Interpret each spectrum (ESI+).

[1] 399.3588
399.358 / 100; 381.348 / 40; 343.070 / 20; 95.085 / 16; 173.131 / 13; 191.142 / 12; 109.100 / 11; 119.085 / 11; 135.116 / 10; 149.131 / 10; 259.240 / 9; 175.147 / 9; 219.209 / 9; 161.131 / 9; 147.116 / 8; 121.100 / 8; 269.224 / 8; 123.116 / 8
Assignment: Assigned ions: 381.348 C28H45+, 173.131 C13H17+, 95.085 C7H11+. Composition C28H47O+; not identified further. It comes off at 32.7 min.
Chance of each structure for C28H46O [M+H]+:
  0.12 4alpha-methyl-5alpha-cholest-7-en-3-one, CC(C)CCCC(C)C1CCC2C3=CCC4C(C)C(=O)CCC4(C)C3CCC21C
  0.09 19-methyl-9,10-seco-5,7,10(19)-cholestatrien-3-ol, CC=C1CCC(O)CC1=CC=C1CCCC2(C)C1CCC2C(C)CCCC(C)C
  0.04 C=C1CCC(O)CC1=CC=C1CCCC2(C)C(C(C)CCCC(C)C)CCC12C
  0.04 CC(C)CCCC(C)C1CCC2C3=C(CCC21C)C1(C)CCC(=O)CC1(C)CC3
  0.04 C=C1CCC(O)CC1=C(C)C=C1CCCC2(C)C1CCC2C(C)CCCC(C)C
  0.67 something else

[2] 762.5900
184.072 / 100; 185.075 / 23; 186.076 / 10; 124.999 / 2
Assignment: C42H85NO8P+; most likely C42H84NO8P as [M+H]+. No structure assigned. Likely class: Glycerophospholipids. It comes off at 42.5 min.

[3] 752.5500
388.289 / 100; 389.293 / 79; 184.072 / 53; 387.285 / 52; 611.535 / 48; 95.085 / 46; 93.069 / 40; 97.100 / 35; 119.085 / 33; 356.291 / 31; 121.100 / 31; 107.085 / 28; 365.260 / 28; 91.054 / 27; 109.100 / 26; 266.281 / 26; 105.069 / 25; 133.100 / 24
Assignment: Formula only (level 4): ion C43H79NO7P+; adduct uncertain. It comes off at 44.2 min.

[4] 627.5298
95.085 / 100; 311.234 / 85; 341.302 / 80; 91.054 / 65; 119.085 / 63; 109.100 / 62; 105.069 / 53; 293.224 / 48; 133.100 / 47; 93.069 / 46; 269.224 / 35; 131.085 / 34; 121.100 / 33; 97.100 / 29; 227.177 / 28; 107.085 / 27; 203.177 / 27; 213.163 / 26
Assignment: C41H71O4+; most likely C41H72O5 as [M+H-H2O]+. No structure assigned. It comes off at 52.7 min.

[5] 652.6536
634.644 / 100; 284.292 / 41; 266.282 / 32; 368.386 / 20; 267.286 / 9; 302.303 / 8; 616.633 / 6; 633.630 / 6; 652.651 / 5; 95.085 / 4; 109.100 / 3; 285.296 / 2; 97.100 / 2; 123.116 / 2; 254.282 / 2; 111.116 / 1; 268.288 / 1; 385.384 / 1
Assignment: C42H86NO3+; most likely C42H85NO3 as [M+H]+. No structure assigned. It comes off at 59.2 min.

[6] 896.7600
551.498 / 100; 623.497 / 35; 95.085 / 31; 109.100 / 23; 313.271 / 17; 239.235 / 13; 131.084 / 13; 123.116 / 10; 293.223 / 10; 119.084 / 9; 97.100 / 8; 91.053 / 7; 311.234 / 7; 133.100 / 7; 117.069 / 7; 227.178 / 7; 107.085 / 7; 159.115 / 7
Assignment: triacylglycerol; TG 54:6; C57H98O6; [M+NH4]+. It comes off at 67.3 min.

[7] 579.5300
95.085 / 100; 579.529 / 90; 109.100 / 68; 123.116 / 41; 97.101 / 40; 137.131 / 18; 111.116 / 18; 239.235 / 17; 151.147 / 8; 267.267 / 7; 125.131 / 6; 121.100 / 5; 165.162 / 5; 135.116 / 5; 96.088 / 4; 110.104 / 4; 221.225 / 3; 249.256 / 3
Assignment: Fragments: 123.116 C9H15+, 109.100 C8H13+, 97.101 C7H13+, 95.085 C7H11+. Composition C37H71O4+; not identified further. It comes off at 70.5 min.

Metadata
Sample origin: Homo sapiens
Instrument: LTQ Orbitrap Velos
Preparation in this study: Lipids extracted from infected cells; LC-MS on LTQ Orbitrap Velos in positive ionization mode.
Dose: MOI 5
Time: 36 h post-infection
Strain: 2B4
Method: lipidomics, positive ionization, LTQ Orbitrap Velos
Material: cells
Treatment: icSARS-CoV infection
Dataset: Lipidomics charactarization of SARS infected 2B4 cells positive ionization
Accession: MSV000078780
